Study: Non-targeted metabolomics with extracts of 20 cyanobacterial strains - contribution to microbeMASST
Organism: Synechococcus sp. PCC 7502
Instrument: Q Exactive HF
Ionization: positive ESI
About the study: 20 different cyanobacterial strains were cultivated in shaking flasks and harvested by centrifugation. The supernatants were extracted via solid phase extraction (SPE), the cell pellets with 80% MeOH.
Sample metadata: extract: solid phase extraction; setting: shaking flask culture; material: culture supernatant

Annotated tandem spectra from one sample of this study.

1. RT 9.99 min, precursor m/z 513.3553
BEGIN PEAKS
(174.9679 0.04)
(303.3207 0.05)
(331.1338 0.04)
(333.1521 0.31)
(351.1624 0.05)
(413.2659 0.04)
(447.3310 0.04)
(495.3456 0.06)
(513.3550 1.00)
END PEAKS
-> Not annotated.

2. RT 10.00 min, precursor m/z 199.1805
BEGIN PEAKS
(55.0549 0.05) (C4H7+)
(69.0705 0.04) (C5H9+)
(70.9259 0.01)
(72.0452 0.07) (C3H6NO+)
(74.0970 1.00) (C4H12N+)
(83.0861 0.11) (C6H11+)
(97.1014 0.02)
(100.0761 0.28) (C5H10NO+ (C6H13N lost))
(117.1023 0.02)
(143.0857 0.02)
(157.1011 0.03)
(163.1482 0.02)
(199.1806 0.29) (C11H23N2O+ precursor)
END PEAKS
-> Ion C11H23N2O+, likely [M+H]+ of C11H22N2O; structure open.
Chance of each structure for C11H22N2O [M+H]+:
- 3-cyclohexyl-1,1-diethylurea, CCN(CC)C(=O)NC1CCCCC1: 0.20
- not listed: 0.80

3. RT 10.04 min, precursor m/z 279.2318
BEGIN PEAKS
(55.0549 0.06) (C4H7+)
(67.0549 0.85) (C5H7+)
(69.0705 0.11) (C5H9+)
(79.0548 0.08) (C6H7+)
(81.0704 1.00) (C6H9+)
(83.0860 0.07) (C6H11+)
(93.0704 0.12) (C7H9+)
(95.0860 0.86) (C7H11+)
(107.0859 0.10) (C8H11+)
(109.1015 0.28) (C8H13+)
(121.1014 0.11) (C9H13+)
(123.1171 0.16) (C9H15+)
(131.0856 0.06) (C10H11+)
(135.1169 0.10) (C10H15+)
(137.1327 0.09) (C10H17+)
(149.1326 0.06) (C11H17+)
(173.1326 0.06)
(279.2321 0.10) (C18H31O2+ precursor)
END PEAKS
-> Ion formula C18H31O2+; adduct and structure open. Class: Fatty Acyls.

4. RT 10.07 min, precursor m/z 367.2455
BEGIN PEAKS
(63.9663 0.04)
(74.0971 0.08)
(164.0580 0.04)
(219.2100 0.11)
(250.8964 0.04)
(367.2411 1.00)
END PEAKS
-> Unassigned.

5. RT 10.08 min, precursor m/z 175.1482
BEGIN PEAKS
(55.0549 0.04) (C4H7+)
(67.0548 0.05) (C5H7+)
(69.0705 0.08) (C5H9+)
(81.0706 0.18) (C6H9+ (C7H10 lost))
(91.0547 0.24) (C7H7+ (C6H12 lost))
(93.0706 0.08) (C7H9+ (C6H10 lost))
(95.0859 0.16) (C7H11+ (C6H8 lost))
(105.0702 0.38) (C8H9+ (C5H10 lost))
(107.0859 0.10) (C8H11+ (C5H8 lost))
(119.0859 0.64) (C9H11+ (C4H8 lost))
(129.0711 0.04)
(131.0858 0.03) (C10H11+ (C3H8 lost))
(132.9587 0.11)
(133.1013 0.56) (C10H13+ (C3H6 lost))
(147.1169 0.23) (C11H15+ (C2H4 lost))
(150.9697 0.05)
(157.1014 0.06)
(175.1485 1.00) (C13H19+ precursor)
END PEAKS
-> Ion formula C13H19+; adduct and structure open.

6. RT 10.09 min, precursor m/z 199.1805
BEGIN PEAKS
(55.0548 0.07) (C4H7+)
(57.0706 0.02)
(62.0382 0.02)
(69.0704 0.07) (C5H9+)
(72.0449 0.07) (C3H6NO+)
(74.0970 1.00) (C4H12N+)
(81.0703 0.04)
(83.0860 0.14) (C6H11+)
(93.0699 0.03)
(95.0866 0.02)
(97.0654 0.03)
(97.1015 0.03)
(100.0761 0.29) (C5H10NO+ (C6H13N lost))
(117.1025 0.03)
(143.0855 0.02)
(157.1015 0.04)
(181.1588 0.07)
(199.1805 0.29) (C11H23N2O+ precursor)
END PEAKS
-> Ion C11H23N2O+, likely [M+H]+ of C11H22N2O; structure open. Class: Organic carbonic acids and derivatives.
Chance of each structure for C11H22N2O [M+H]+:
- 3-cyclohexyl-1,1-diethylurea, CCN(CC)C(=O)NC1CCCCC1: 0.20
- not listed: 0.80

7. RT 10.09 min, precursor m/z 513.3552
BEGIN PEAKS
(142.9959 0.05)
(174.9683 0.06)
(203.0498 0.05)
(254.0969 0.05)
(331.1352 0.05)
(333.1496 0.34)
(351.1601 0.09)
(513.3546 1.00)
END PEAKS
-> No annotation.

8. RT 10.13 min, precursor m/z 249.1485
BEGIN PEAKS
(67.0549 0.11) (C5H7+)
(69.0704 0.12) (C5H9+)
(71.0133 0.06) (C3H3O2+)
(81.0704 0.15) (C6H9+)
(93.0703 0.07) (C7H9+)
(95.0862 0.19) (C7H11+)
(98.9756 0.09)
(109.1016 0.12) (C8H13+)
(113.0239 0.18) (C5H5O3+)
(121.1013 0.18) (C9H13+)
(123.1172 0.13) (C9H15+)
(147.1170 0.19) (C11H15+)
(161.1327 0.07) (C12H17+ (C3H4O3 lost))
(179.0705 0.28) (C10H11O3+ (C5H10 lost))
(189.1273 0.07) (C13H17O+ (C2H4O2 lost))
(207.1383 0.42) (C13H19O2+ (C2H2O lost))
(231.1375 0.09)
(249.1486 1.00) (C15H21O3+ precursor)
END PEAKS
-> Ion formula C15H21O3+; adduct and structure open.

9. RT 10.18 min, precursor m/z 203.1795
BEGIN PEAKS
(55.0550 0.07) (C4H7+)
(69.0705 0.08) (C5H9+)
(81.0704 0.40) (C6H9+)
(93.0704 0.09) (C7H9+)
(95.0860 0.42) (C7H11+)
(105.0703 0.30) (C8H9+ (C7H14 lost))
(107.0857 0.19) (C8H11+ (C7H12 lost))
(109.1015 0.34) (C8H13+ (C7H10 lost))
(119.0859 0.35) (C9H11+ (C6H12 lost))
(121.1012 0.13) (C9H13+ (C6H10 lost))
(123.1169 0.08) (C9H15+ (C6H8 lost))
(133.1014 0.38) (C10H13+ (C5H10 lost))
(135.1171 0.08) (C10H15+ (C5H8 lost))
(145.1011 0.08) (C11H13+ (C4H10 lost))
(147.1169 0.64) (C11H15+ (C4H8 lost))
(161.1326 0.30) (C12H17+ (C3H6 lost))
(175.1475 0.07)
(203.1795 1.00) (C15H23+ precursor)
END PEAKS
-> Ion formula C15H23+; adduct and structure open.

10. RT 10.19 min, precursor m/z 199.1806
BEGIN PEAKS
(55.0548 0.05) (C4H7+)
(62.9751 0.02)
(69.0703 0.04) (C5H9+)
(72.0451 0.09) (C3H6NO+)
(74.0971 1.00) (C4H12N+)
(83.0859 0.06) (C6H11+)
(100.0762 0.33) (C5H10NO+ (C6H13N lost))
(117.1023 0.02)
(143.0856 0.02)
(156.0922 0.01)
(157.1013 0.03)
(162.2033 0.01)
(194.9438 0.02)
(199.1806 0.25) (C11H23N2O+ precursor)
END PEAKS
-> Ion C11H23N2O+, likely [M+H]+ of C11H22N2O; structure open. Class: Organic carbonic acids and derivatives.
Chance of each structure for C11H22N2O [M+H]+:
- 3-cyclohexyl-1,1-diethylurea, CCN(CC)C(=O)NC1CCCCC1: 0.20
- not listed: 0.80

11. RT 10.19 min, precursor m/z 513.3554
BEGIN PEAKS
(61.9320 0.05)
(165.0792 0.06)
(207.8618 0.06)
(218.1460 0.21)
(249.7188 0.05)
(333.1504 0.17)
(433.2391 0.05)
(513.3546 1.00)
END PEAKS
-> Not annotated.

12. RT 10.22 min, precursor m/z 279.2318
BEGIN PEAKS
(55.0548 0.06) (C4H7+)
(67.0549 0.81) (C5H7+)
(69.0705 0.10) (C5H9+)
(79.0548 0.06) (C6H7+)
(81.0704 1.00) (C6H9+)
(83.0861 0.07) (C6H11+)
(93.0704 0.12) (C7H9+)
(95.0860 0.82) (C7H11+)
(107.0862 0.11) (C8H11+)
(109.1015 0.31) (C8H13+)
(121.1014 0.10) (C9H13+)
(123.1170 0.16) (C9H15+)
(131.0858 0.06) (C10H11+)
(135.1169 0.08) (C10H15+)
(137.1326 0.10) (C10H17+)
(149.1323 0.06) (C11H17+)
(173.1329 0.06)
(279.2321 0.11) (C18H31O2+ precursor)
END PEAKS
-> Ion formula C18H31O2+; adduct and structure open.

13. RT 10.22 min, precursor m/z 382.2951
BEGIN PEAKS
(53.9621 0.04)
(57.0705 0.09) (C4H9+)
(74.0970 1.00) (C4H12N+)
(97.0820 0.06)
(217.1751 0.25)
(303.3252 0.11)
END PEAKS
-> Ion formula C22H40NO4+; adduct and structure open.

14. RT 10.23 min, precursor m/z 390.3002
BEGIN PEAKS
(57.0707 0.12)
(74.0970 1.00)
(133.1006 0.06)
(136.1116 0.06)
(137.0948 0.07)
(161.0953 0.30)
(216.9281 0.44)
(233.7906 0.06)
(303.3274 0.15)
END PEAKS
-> No confident match or formula.

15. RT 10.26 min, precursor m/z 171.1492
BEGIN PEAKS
(55.0549 0.10) (C4H7+)
(69.0705 0.02)
(72.0450 0.89) (C3H6NO+ (C6H13N lost))
(83.0861 0.26) (C6H11+ (C3H8N2O lost))
(89.0714 1.00) (C3H9N2O+ (C6H10 lost))
(89.9406 0.02)
(129.0702 0.01)
(130.9667 0.02)
(143.0854 0.03)
(148.9769 0.09)
(156.0930 0.03)
(171.1493 0.90) (C9H19N2O+ precursor)
END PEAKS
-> Ion C9H19N2O+, likely [M+H]+ of C9H18N2O; structure open.
Chance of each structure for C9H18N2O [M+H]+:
- 3-Cyclohexyl-1,1-dimethylurea, CN(C)C(=O)NC1CCCCC1: 0.28
- not listed: 0.72

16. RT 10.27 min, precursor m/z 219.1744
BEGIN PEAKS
(57.0706 0.04) (C4H9+)
(67.0551 0.04) (C5H7+)
(69.0703 0.04) (C5H9+)
(79.0547 0.04) (C6H7+)
(93.0701 0.06) (C7H9+)
(107.0853 0.08) (C8H11+)
(109.0285 0.06)
(109.1013 0.09) (C8H13+)
(117.0890 0.04)
(121.1013 0.09) (C9H13+ (C6H10O lost))
(133.1007 0.04) (C10H13+ (C5H10O lost))
(135.1170 0.06) (C10H15+ (C5H8O lost))
(141.0003 0.06)
(145.1009 0.06) (C11H13+ (C4H10O lost))
(149.0961 0.04) (C10H13O+ (C5H10 lost))
(201.1654 0.04)
(203.1436 0.18) (C14H19O+ (CH4 lost))
(219.1743 1.00) (C15H23O+ precursor)
END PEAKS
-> Ion formula C15H23O+; adduct and structure open.
Chance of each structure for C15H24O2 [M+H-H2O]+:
- Geranyl tiglate, CC=C(C)C(=O)OCC=C(C)CCC=C(C)C: 0.30
- 3,5-Di-tert-butyl-4-hydroxybenzyl alcohol, CC(C)(C)c1cc(CO)cc(C(C)(C)C)c1O: 0.05
- 2,6-di-tert-butyl-4-methoxyphenol, COc1cc(C(C)(C)C)c(O)c(C(C)(C)C)c1: 0.04
- not listed: 0.61

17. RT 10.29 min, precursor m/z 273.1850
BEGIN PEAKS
(69.0704 0.17) (C5H9+)
(81.0703 0.19) (C6H9+)
(93.0702 0.18) (C7H9+)
(107.0856 0.19) (C8H11+)
(117.0699 0.19) (C9H9+)
(119.0855 0.22) (C9H11+)
(131.0855 0.34) (C10H11+)
(133.1008 0.20) (C10H13+)
(143.0854 0.20) (C11H11+)
(145.1010 0.28) (C11H13+)
(157.1016 0.29) (C12H13+)
(159.1167 0.18) (C12H15+)
(171.1167 0.29) (C13H15+)
(175.1114 0.19) (C12H15O+ (C6H10O lost))
(213.1630 0.18)
(217.2683 0.29)
(255.1752 0.26) (C18H23O+ (H2O lost))
(273.1859 1.00) (C18H25O2+ precursor)
END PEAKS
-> Ion formula C18H25O2+; adduct and structure open.

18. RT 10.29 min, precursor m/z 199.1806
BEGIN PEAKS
(55.0550 0.04) (C4H7+)
(69.0706 0.04)
(72.0451 0.06) (C3H6NO+)
(72.9778 0.01)
(74.0970 1.00) (C4H12N+)
(76.1065 0.02)
(83.0860 0.06) (C6H11+)
(89.9005 0.01)
(90.0193 0.02)
(100.0760 0.34) (C5H10NO+ (C6H13N lost))
(117.1025 0.03)
(143.0854 0.02)
(157.1012 0.02)
(194.9434 0.02)
(199.1808 0.25) (C11H23N2O+ precursor)
END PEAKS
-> Ion C11H23N2O+, likely [M+H]+ of C11H22N2O; structure open.
Chance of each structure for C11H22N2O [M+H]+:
- 3-cyclohexyl-1,1-diethylurea, CCN(CC)C(=O)NC1CCCCC1: 0.20
- not listed: 0.80

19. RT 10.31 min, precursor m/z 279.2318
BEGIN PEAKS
(57.0705 0.11) (C4H9+)
(67.0549 0.79) (C5H7+)
(69.0706 0.12) (C5H9+)
(79.0548 0.11) (C6H7+)
(81.0704 1.00) (C6H9+)
(83.0861 0.10) (C6H11+)
(85.1016 0.08) (C6H13+)
(93.0701 0.15) (C7H9+)
(95.0860 0.80) (C7H11+)
(107.0860 0.19) (C8H11+)
(109.1015 0.31) (C8H13+)
(121.1010 0.14) (C9H13+)
(123.1170 0.22) (C9H15+)
(133.1012 0.11) (C10H13+)
(135.1170 0.13) (C10H15+)
(137.1324 0.10) (C10H17+)
(237.1754 0.18)
(279.2325 0.14) (C18H31O2+ precursor)
END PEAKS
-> Ion formula C18H31O2+; adduct and structure open.

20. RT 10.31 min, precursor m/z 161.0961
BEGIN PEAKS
(69.0342 0.04) (C4H5O+ (C7H8 lost))
(81.0702 0.01)
(91.0547 0.03) (C7H7+ (C4H6O lost))
(93.0703 0.01) (C7H9+ (C4H4O lost))
(105.0703 0.14) (C8H9+ (C3H4O lost))
(107.0497 0.01) (C7H7O+ (C4H6 lost))
(114.9712 0.01)
(117.0702 0.01) (C9H9+ (C2H4O lost))
(119.0858 0.04) (C9H11+ (C2H2O lost))
(121.0650 0.04) (C8H9O+ (C3H4 lost))
(128.0623 0.02) (C10H8+•)
(131.0859 0.01) (C10H11+ (CH2O lost))
(133.0650 0.09) (C9H9O+ (C2H4 lost))
(133.1013 0.14) (C10H13+ (CO lost))
(137.9868 0.02)
(143.0856 0.04) (C11H11+ (H2O lost))
(146.0728 0.10) (C10H10O+•)
(161.0962 1.00) (C11H13O+ precursor)
END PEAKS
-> Ion formula C11H13O+; adduct and structure open.

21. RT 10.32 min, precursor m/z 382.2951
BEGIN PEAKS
(57.0705 0.14) (C4H9+)
(74.0970 1.00) (C4H12N+)
(217.1909 0.17)
(237.2898 0.04)
(303.3373 0.05)
END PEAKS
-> Ion formula C22H40NO4+; adduct and structure open.

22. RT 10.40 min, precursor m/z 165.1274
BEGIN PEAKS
(67.0549 0.39) (C5H7+ (C6H10O lost))
(79.0547 0.08) (C6H7+ (C5H10O lost))
(81.0705 0.56) (C6H9+ (C5H8O lost))
(91.0547 0.12) (C7H7+ (C4H10O lost))
(93.0704 0.11) (C7H9+ (C4H8O lost))
(95.0497 0.51) (C6H7O+ (C5H10 lost))
(95.0861 0.33) (C7H11+ (C4H6O lost))
(105.0702 0.19) (C8H9+ (C3H8O lost))
(107.0859 0.15) (C8H11+ (C3H6O lost))
(109.0651 0.18) (C7H9O+ (C4H8 lost))
(109.1014 0.18) (C8H13+ (C3H4O lost))
(119.0859 0.20) (C9H11+ (C2H6O lost))
(121.1014 0.21) (C9H13+ (C2H4O lost))
(123.0444 0.19)
(123.1171 0.07) (C9H15+ (C2H2O lost))
(137.0599 0.06)
(147.1169 0.51) (C11H15+ (H2O lost))
(165.1275 1.00) (C11H17O+ precursor)
END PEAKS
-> Ion formula C11H17O+; adduct and structure open.

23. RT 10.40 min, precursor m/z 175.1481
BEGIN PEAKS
(55.0550 0.05) (C4H7+)
(67.0549 0.07) (C5H7+)
(69.0706 0.04) (C5H9+)
(79.0547 0.08) (C6H7+ (C7H12 lost))
(81.0706 0.22) (C6H9+ (C7H10 lost))
(91.0547 0.23) (C7H7+ (C6H12 lost))
(93.0705 0.15) (C7H9+ (C6H10 lost))
(95.0859 0.15) (C7H11+ (C6H8 lost))
(95.9990 0.03)
(99.8925 0.03)
(105.0702 0.29) (C8H9+ (C5H10 lost))
(107.0859 0.10) (C8H11+ (C5H8 lost))
(119.0858 0.57) (C9H11+ (C4H8 lost))
(132.9583 0.10)
(133.1013 0.49) (C10H13+ (C3H6 lost))
(147.1170 0.28) (C11H15+ (C2H4 lost))
(157.1013 0.06)
(175.1484 1.00) (C13H19+ precursor)
END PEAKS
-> Ion formula C13H19+; adduct and structure open.

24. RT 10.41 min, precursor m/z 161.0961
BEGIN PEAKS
(67.0548 0.04) (C5H7+ (C6H6O lost))
(69.0702 0.01) (C5H9+ (C6H4O lost))
(79.0546 0.02) (C6H7+ (C5H6O lost))
(81.0704 0.04) (C6H9+ (C5H4O lost))
(91.0547 0.13) (C7H7+ (C4H6O lost))
(93.0702 0.04) (C7H9+ (C4H4O lost))
(95.0860 0.02) (C7H11+ (C4H2O lost))
(105.0703 0.26) (C8H9+ (C3H4O lost))
(107.0859 0.02) (C8H11+ (C3H2O lost))
(117.0702 0.01) (C9H9+ (C2H4O lost))
(119.0858 0.26) (C9H11+ (C2H2O lost))
(121.0653 0.04) (C8H9O+ (C3H4 lost))
(133.0650 0.16) (C9H9O+ (C2H4 lost))
(133.1015 0.27) (C10H13+ (CO lost))
(137.9874 0.02)
(143.0859 0.03) (C11H11+ (H2O lost))
(146.0726 0.10) (C10H10O+•)
(161.0963 1.00) (C11H13O+ precursor)
END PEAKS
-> Ion formula C11H13O+; adduct and structure open.

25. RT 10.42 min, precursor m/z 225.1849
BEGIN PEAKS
(69.0705 0.55) (C5H9+)
(81.0704 0.47) (C6H9+)
(83.0864 0.42) (C6H11+)
(85.0653 0.35) (C5H9O+)
(95.0859 0.66) (C7H11+)
(107.0857 0.33) (C8H11+)
(109.1015 0.47) (C8H13+)
(111.0810 0.31) (C7H11O+)
(119.0859 0.36) (C9H11+)
(121.1013 0.24) (C9H13+)
(123.1172 1.00) (C9H15+)
(133.1017 0.25)
(147.1172 0.26) (C11H15+ (C3H10O2 lost))
(149.1328 0.45) (C11H17+ (C3H8O2 lost))
(189.1633 0.53)
(207.1747 0.41) (C14H23O+ (H2O lost))
(218.8751 0.25)
(225.1839 0.71) (C14H25O2+ precursor)
END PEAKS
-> Ion formula C14H25O2+; adduct and structure open.

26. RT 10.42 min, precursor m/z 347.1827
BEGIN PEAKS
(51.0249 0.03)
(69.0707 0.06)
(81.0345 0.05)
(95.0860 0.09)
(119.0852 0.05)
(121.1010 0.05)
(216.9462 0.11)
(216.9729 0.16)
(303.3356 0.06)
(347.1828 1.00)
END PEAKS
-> No confident match or formula.

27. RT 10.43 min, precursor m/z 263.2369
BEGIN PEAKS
(57.0706 0.24) (C4H9+)
(67.0549 0.54) (C5H7+)
(69.0705 0.23) (C5H9+)
(81.0705 0.94) (C6H9+)
(93.0704 0.30) (C7H9+)
(95.0860 1.00) (C7H11+)
(107.0859 0.26) (C8H11+)
(109.1015 0.58) (C8H13+)
(119.0859 0.27) (C9H11+)
(121.1015 0.30) (C9H13+)
(123.1170 0.27) (C9H15+)
(133.1013 0.36) (C10H13+)
(135.1169 0.22) (C10H15+)
(147.1169 0.26) (C11H15+)
(149.1326 0.21) (C11H17+)
(161.1324 0.23) (C12H17+)
(245.2265 0.58) (C18H29+ (H2O lost))
(263.2368 0.64) (C18H31O+ precursor)
END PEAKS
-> Ion formula C18H31O+; adduct and structure open. Class: Fatty Acyls.

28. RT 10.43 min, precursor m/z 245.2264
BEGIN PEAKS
(67.0548 0.21) (C5H7+)
(81.0705 0.40) (C6H9+)
(91.0547 0.30) (C7H7+)
(93.0705 0.24) (C7H9+)
(95.0860 0.43) (C7H11+)
(105.0704 0.34) (C8H9+)
(107.0860 0.24) (C8H11+)
(119.0858 0.48) (C9H11+)
(121.1015 0.33) (C9H13+)
(133.1013 0.61) (C10H13+)
(135.1169 0.23) (C10H15+)
(147.1170 0.47) (C11H15+ (C7H14 lost))
(149.1325 0.19) (C11H17+ (C7H12 lost))
(161.1325 0.41) (C12H17+ (C6H12 lost))
(163.1480 0.20) (C12H19+ (C6H10 lost))
(175.1482 0.31) (C13H19+ (C5H10 lost))
(189.1645 0.20) (C14H21+ (C4H8 lost))
(245.2265 1.00) (C18H29+ precursor)
END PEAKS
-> Ion formula C18H29+; adduct and structure open.

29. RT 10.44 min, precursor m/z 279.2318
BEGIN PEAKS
(67.0549 0.74) (C5H7+)
(69.0706 0.17) (C5H9+)
(79.0548 0.18) (C6H7+)
(81.0705 1.00) (C6H9+)
(83.0861 0.10) (C6H11+)
(93.0704 0.33) (C7H9+)
(95.0860 0.82) (C7H11+)
(107.0859 0.32) (C8H11+)
(109.1016 0.34) (C8H13+)
(121.1014 0.36) (C9H13+)
(123.1171 0.17) (C9H15+)
(131.0857 0.12) (C10H11+)
(135.1170 0.23) (C10H15+)
(137.1326 0.11) (C10H17+)
(149.0963 0.16) (C10H13O+)
(149.1326 0.09) (C11H17+)
(163.1119 0.09) (C11H15O+)
(279.2322 0.16) (C18H31O2+ precursor)
END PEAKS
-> Ion formula C18H31O2+; adduct and structure open.
